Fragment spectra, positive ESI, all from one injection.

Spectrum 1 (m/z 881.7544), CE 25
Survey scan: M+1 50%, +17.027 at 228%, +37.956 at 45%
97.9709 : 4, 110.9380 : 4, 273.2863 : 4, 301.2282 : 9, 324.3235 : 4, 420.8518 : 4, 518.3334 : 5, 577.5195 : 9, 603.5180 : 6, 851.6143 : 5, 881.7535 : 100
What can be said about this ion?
No confident match or formula. Retention 7 s.

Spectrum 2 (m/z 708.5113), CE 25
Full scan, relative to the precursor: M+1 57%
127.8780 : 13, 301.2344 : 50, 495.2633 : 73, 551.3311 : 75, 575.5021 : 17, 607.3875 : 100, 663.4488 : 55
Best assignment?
No confident match or formula. Retention 10 s.

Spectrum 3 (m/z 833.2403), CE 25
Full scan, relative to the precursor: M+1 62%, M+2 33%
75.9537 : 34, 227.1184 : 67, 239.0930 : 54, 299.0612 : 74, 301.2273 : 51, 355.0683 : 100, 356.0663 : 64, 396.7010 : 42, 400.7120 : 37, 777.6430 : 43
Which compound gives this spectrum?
Unassigned. Retention 10 s.

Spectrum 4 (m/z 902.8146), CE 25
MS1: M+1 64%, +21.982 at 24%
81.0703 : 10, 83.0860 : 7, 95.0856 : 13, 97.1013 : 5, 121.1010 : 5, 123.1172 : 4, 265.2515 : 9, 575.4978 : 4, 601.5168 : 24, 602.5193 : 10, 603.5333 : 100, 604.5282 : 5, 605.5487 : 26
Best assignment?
[M+NH4]+ of TG 54:3, C57H104O6 (rule-based lipid annotation). Retention 11 s.
Assigned peaks: 123.1172 = C9H15+; 121.1010 = C9H13+; 97.1013 = C7H13+; 95.0856 = C7H11+; 83.0860 = C6H11+; 81.0703 = C6H9+

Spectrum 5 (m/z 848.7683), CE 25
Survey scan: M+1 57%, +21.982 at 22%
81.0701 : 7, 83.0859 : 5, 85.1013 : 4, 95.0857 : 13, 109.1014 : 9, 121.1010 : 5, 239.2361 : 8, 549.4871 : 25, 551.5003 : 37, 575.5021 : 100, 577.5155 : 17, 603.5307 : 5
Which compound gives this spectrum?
Likely formula C53H98O6 ([M+NH4]+, ion C53H102NO6+). Retention 11 s.
Assigned peaks: 575.5021 = C37H67O4+; 549.4871 = C35H65O4+; 121.1010 = C9H13+; 109.1014 = C8H13+; 95.0857 = C7H11+; 85.1013 = C6H13+; 83.0859 = C6H11+; 81.0701 = C6H9+

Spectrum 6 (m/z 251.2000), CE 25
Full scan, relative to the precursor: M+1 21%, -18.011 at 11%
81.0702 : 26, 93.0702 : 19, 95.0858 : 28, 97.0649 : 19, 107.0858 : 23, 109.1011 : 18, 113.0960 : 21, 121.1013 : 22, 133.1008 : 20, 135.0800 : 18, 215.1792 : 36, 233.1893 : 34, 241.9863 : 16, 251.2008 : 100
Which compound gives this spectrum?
Ion formula C16H27O2+; adduct and structure open. Retention 11 s.
Assigned peaks: 251.2008 = C16H27O2+ (precursor); 215.1792 = C16H23+; 135.0800 = C9H11O+; 133.1008 = C10H13+; 121.1013 = C9H13+; 113.0960 = C7H13O+; 109.1011 = C8H13+; 107.0858 = C8H11+; 97.0649 = C6H9O+; 95.0858 = C7H11+; 93.0702 = C7H9+; 81.0702 = C6H9+

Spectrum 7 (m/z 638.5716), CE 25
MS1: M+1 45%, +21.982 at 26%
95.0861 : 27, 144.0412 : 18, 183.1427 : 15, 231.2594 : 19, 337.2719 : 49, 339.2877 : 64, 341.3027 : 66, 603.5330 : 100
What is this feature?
DG 18:1_18:1, C39H72O5, [M+NH4]+; diacylglycerol by its class-specific fragments. Retention 12 s.
Assigned peaks: 95.0861 = C7H11+

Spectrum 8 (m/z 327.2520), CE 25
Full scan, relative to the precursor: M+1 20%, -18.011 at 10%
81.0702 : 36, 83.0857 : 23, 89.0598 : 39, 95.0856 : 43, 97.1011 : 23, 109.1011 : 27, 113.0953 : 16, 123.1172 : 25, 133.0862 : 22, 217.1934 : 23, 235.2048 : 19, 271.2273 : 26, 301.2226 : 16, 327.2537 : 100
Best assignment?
Ion formula C19H35O4+; adduct and structure open. Retention 12 s.
Assigned peaks: 327.2537 = C19H35O4+ (precursor); 271.2273 = C16H31O3+; 123.1172 = C9H15+; 109.1011 = C8H13+; 97.1011 = C7H13+; 95.0856 = C7H11+; 83.0857 = C6H11+; 81.0702 = C6H9+

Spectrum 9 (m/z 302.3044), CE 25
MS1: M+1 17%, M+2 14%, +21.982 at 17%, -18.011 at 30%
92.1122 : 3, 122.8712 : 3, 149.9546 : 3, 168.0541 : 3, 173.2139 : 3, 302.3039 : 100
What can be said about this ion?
Not annotated. Retention 14 s.

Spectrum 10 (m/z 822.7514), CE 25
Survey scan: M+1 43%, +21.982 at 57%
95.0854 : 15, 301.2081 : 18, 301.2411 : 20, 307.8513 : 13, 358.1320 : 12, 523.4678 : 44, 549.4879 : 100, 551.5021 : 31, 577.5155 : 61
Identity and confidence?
Lipid: TG 48:1 (C51H96O6, [M+NH4]+). Retention 14 s.
Assigned peaks: 551.5021 = C35H67O4+; 549.4879 = C35H65O4+; 301.2411 = C20H31NO+•; 95.0854 = C7H11+

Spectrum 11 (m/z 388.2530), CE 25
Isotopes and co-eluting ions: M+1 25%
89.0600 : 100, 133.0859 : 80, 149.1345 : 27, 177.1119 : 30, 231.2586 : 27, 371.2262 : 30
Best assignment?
Octaethylene glycol, OCCOCCOCCOCCOCCOCCOCCOCCO or a close isomer (C16H34O9, [M+NH4]+). Likely class: Organooxygen compounds. Retention 16 s.
Assigned peaks: 177.1119 = C8H17O4+; 133.0859 = C6H13O3+; 89.0600 = C4H9O2+
Structure candidates for C16H34O9 [M+NH4]+, most likely first: Octaethylene glycol, OCCOCCOCCOCCOCCOCCOCCOCCO: 0.44; none of these: 0.56

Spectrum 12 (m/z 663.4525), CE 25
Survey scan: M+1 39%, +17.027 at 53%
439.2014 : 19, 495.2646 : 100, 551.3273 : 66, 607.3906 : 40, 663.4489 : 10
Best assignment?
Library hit: Tris(2,4-di-tert-butylphenyl)phosphate; C42H63O4P; [M+H]+; CC(C)(C)c1ccc(OP(=O)(Oc2ccc(C(C)(C)C)cc2C(C)(C)C)Oc2ccc(C(C)(C)C)cc2C(C)(C)C)c(C(C)(C)C)c1. Belongs to Organic acids and derivatives > Organic phosphoric acids and derivatives. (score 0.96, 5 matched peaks). Retention 17 s.
Assigned peaks: 663.4489 = C42H64O4P+ (precursor); 607.3906 = C38H56O4P+; 551.3273 = C34H48O4P+

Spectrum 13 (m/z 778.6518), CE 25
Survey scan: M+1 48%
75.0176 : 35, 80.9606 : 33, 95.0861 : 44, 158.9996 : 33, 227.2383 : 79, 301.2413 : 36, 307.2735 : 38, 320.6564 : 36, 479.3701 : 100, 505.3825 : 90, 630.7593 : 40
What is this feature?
Not annotated. Retention 17 s.

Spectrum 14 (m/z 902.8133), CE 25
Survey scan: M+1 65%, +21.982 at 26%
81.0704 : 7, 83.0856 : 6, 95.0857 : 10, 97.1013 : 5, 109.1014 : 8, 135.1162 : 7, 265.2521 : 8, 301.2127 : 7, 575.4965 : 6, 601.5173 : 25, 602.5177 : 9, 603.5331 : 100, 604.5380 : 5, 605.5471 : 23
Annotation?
Level 3: TG 54:3 | C57H104O6 | [M+NH4]+. Retention 18 s.
Assigned peaks: 265.2521 = C18H33O+; 135.1162 = C10H15+; 109.1014 = C8H13+; 97.1013 = C7H13+; 95.0857 = C7H11+; 83.0856 = C6H11+; 81.0704 = C6H9+

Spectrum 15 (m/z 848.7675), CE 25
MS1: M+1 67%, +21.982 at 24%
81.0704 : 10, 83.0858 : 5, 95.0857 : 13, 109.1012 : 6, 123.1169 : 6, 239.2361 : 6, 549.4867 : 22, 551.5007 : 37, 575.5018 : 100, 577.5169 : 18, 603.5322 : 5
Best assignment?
Lipid: TG 50:2 (C53H98O6, [M+NH4]+). Sum composition; the individual chains are not resolved. Retention 18 s.
Assigned peaks: 549.4867 = C35H65O4+; 123.1169 = C9H15+; 109.1012 = C8H13+; 95.0857 = C7H11+; 83.0858 = C6H11+; 81.0704 = C6H9+

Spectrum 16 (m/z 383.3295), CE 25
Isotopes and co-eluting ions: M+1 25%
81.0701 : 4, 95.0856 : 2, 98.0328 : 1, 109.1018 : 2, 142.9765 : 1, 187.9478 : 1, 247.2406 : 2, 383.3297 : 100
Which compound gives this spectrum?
Ion formula C27H43O+; adduct and structure open. Likely class: Steroids and steroid derivatives. Retention 18 s.
Assigned peaks: 383.3297 = C27H43O+ (precursor); 109.1018 = C8H13+; 95.0856 = C7H11+; 81.0701 = C6H9+
Structure candidates, most likely first: 3,5-cholestadien-7-one, CC(C)CCCC(C)C1CCC2C3C(=O)C=C4C=CCCC4(C)C3CCC12C as [M+H]+: 0.32; CC(C)CCCC(C)C1CCC2C3C(C=O)=C4C=CCCC4(C)C3CCC12C as [M+H]+: 0.13; 7-Oxocholesterol, CC(C)CCCC(C)C1CCC2C3C(=O)C=C4CC(O)CCC4(C)C3CCC12C as [M+H-H2O]+: 0.08; none of these: 0.47

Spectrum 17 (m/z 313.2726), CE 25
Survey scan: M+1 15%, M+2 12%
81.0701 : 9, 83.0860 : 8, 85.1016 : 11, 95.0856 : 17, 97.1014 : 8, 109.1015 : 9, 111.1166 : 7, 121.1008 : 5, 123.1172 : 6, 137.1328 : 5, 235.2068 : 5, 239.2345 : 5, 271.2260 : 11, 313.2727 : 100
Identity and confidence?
Ion formula C19H37O3+; adduct and structure open. Possibly formed in the source. Retention 18 s.
Assigned peaks: 313.2727 = C19H37O3+ (precursor); 235.2068 = C16H27O+; 137.1328 = C10H17+; 123.1172 = C9H15+; 121.1008 = C9H13+; 111.1166 = C8H15+; 109.1015 = C8H13+; 97.1014 = C7H13+; 95.0856 = C7H11+; 85.1016 = C6H13+; 83.0860 = C6H11+; 81.0701 = C6H9+

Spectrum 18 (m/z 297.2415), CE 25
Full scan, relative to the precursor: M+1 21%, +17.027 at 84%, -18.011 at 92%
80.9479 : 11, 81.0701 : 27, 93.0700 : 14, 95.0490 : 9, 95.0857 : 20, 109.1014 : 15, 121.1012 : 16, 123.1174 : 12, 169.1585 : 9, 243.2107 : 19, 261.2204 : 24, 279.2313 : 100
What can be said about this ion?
Ion formula C18H33O3+; adduct and structure open. Retention 18 s.
Assigned peaks: 279.2313 = C18H31O2+; 243.2107 = C18H27+; 169.1585 = C11H21O+; 123.1174 = C9H15+; 121.1012 = C9H13+; 109.1014 = C8H13+; 95.0857 = C7H11+; 95.0490 = C6H7O+; 93.0700 = C7H9+; 81.0701 = C6H9+

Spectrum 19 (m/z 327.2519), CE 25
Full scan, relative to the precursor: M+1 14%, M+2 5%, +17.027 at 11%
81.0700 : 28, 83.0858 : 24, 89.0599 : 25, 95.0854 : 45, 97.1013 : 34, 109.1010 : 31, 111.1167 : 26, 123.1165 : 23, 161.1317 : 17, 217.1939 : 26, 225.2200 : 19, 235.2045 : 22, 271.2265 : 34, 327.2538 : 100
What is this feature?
Ion formula C19H35O4+; adduct and structure open. Retention 19 s.
Assigned peaks: 327.2538 = C19H35O4+ (precursor); 271.2265 = C16H31O3+; 123.1165 = C9H15+; 111.1167 = C8H15+; 109.1010 = C8H13+; 97.1013 = C7H13+; 95.0854 = C7H11+; 83.0858 = C6H11+; 81.0700 = C6H9+

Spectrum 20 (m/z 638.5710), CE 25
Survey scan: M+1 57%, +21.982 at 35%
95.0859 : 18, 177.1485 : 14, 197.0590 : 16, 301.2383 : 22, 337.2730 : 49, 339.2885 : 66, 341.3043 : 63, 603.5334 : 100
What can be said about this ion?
Level 3: DG 36:2 | C39H72O5 | [M+NH4]+. Retention 20 s.
Assigned peaks: 603.5334 = C39H71O4+; 341.3043 = C21H41O3+; 337.2730 = C21H37O3+; 301.2383 = C17H33O4+; 177.1485 = C9H21O3+; 95.0859 = C7H11+

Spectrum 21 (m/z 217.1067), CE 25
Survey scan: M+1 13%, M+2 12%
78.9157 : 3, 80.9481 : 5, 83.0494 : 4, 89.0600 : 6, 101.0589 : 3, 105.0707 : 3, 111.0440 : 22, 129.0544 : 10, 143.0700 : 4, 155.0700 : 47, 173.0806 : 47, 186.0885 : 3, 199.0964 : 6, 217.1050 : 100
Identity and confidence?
Not annotated. Retention 20 s.

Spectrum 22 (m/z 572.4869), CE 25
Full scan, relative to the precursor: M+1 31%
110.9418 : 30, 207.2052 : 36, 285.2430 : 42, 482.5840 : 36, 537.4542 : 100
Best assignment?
Ion formula C33H66NO6+; adduct and structure open. Retention 22 s.
Assigned peaks: 537.4542 = C33H61O5+; 285.2430 = C17H33O3+

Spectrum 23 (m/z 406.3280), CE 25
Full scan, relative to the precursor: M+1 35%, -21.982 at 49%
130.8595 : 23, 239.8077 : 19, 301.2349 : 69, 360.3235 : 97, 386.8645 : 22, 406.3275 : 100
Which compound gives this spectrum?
Not annotated. Retention 23 s.

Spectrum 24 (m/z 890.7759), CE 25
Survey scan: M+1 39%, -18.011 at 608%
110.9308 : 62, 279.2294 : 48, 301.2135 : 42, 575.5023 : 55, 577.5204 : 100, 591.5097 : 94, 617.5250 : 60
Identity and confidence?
Not annotated. Retention 23 s.

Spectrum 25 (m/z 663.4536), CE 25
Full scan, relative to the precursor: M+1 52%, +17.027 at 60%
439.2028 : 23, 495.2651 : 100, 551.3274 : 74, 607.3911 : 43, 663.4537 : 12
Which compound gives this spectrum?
[M+H]+, C42H63O4P, CC(C)(C)c1ccc(OP(=O)(Oc2ccc(C(C)(C)C)cc2C(C)(C)C)Oc2ccc(C(C)(C)C)cc2C(C)(C)C)c(C(C)(C)C)c1, Tris(2,4-di-tert-butylphenyl)phosphate [level 2]. Class: Organic acids and derivatives > Organic phosphoric acids and derivatives. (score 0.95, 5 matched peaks). Retention 24 s.
Assigned peaks: 663.4537 = C42H64O4P+ (precursor); 607.3911 = C38H56O4P+; 551.3274 = C34H48O4P+; 495.2651 = C30H40O4P+; 439.2028 = C26H32O4P+

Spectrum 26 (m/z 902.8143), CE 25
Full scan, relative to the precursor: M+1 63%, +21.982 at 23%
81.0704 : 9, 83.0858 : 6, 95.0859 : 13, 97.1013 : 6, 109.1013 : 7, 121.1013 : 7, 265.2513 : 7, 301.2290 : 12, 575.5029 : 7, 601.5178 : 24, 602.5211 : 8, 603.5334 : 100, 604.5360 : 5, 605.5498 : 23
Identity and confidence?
Lipid: TG 54:3 (C57H104O6, [M+NH4]+). Retention 25 s.
Assigned peaks: 605.5498 = C39H73O4+; 603.5334 = C39H71O4+; 601.5178 = C39H69O4+; 575.5029 = C37H67O4+; 121.1013 = C9H13+; 109.1013 = C8H13+; 97.1013 = C7H13+; 95.0859 = C7H11+; 83.0858 = C6H11+; 81.0704 = C6H9+

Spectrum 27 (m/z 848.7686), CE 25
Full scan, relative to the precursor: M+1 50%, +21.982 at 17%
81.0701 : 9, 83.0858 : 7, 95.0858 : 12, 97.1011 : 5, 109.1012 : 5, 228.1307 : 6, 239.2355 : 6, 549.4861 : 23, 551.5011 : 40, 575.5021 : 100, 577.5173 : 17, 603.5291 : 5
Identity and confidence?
Level 3: TG 50:2 | C53H98O6 | [M+NH4]+. Retention 25 s.
Assigned peaks: 575.5021 = C37H67O4+; 109.1012 = C8H13+; 97.1011 = C7H13+; 95.0858 = C7H11+; 83.0858 = C6H11+; 81.0701 = C6H9+

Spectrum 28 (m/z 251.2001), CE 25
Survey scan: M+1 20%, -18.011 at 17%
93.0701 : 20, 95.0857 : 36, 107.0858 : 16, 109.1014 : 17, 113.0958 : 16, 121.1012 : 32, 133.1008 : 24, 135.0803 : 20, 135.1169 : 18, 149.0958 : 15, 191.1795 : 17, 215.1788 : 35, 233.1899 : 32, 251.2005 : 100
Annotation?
Ion formula C16H27O2+; adduct and structure open. Retention 25 s.
Assigned peaks: 251.2005 = C16H27O2+ (precursor); 233.1899 = C16H25O+; 191.1795 = C14H23+; 149.0958 = C10H13O+; 135.1169 = C10H15+; 135.0803 = C9H11O+; 133.1008 = C10H13+; 121.1012 = C9H13+; 113.0958 = C7H13O+; 109.1014 = C8H13+; 107.0858 = C8H11+; 95.0857 = C7H11+; 93.0701 = C7H9+

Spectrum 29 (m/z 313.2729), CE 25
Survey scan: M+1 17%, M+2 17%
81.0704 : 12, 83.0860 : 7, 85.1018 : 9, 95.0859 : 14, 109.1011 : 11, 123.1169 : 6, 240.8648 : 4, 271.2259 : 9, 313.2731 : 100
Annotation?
Ion formula C19H37O3+; adduct and structure open. Likely class: Glycerolipids. Possibly formed in the source. Retention 25 s.
Assigned peaks: 313.2731 = C19H37O3+ (precursor); 123.1169 = C9H15+; 109.1011 = C8H13+; 95.0859 = C7H11+; 85.1018 = C6H13+; 83.0860 = C6H11+; 81.0704 = C6H9+

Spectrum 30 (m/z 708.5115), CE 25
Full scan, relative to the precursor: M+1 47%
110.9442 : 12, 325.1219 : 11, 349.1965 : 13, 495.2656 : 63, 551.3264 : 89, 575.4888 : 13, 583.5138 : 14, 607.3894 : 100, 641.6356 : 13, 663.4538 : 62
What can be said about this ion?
No confident match or formula. Retention 26 s.

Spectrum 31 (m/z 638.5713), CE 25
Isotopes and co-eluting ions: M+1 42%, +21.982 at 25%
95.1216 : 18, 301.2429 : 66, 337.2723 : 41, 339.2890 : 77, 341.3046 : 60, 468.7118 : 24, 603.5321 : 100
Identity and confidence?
Fragments are those of a diacylglycerol. Mass fits DG 36:2, C39H72O5, as [M+NH4]+. Retention 28 s.
Assigned peaks: 341.3046 = C21H41O3+; 339.2890 = C21H39O3+

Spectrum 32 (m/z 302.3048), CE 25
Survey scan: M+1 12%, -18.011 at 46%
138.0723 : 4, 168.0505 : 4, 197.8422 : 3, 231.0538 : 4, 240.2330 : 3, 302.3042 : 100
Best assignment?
No confident match or formula. Retention 29 s.

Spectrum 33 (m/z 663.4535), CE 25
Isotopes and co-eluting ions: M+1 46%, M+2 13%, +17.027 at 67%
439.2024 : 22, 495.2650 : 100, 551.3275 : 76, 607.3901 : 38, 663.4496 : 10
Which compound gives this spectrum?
Tris(2,4-di-tert-butylphenyl)phosphate, C42H63O4P, [M+H]+, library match (level 2). SMILES CC(C)(C)c1ccc(OP(=O)(Oc2ccc(C(C)(C)C)cc2C(C)(C)C)Oc2ccc(C(C)(C)C)cc2C(C)(C)C)c(C(C)(C)C)c1. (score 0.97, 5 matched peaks). Retention 31 s.
Assigned peaks: 663.4496 = C42H64O4P+ (precursor); 607.3901 = C38H56O4P+; 551.3275 = C34H48O4P+; 495.2650 = C30H40O4P+; 439.2024 = C26H32O4P+

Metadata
Acquired on: Thermo Q Exactive Plus Orbitrap
Run type: pooled QC
Method: positive mode, reversed phase C18
Run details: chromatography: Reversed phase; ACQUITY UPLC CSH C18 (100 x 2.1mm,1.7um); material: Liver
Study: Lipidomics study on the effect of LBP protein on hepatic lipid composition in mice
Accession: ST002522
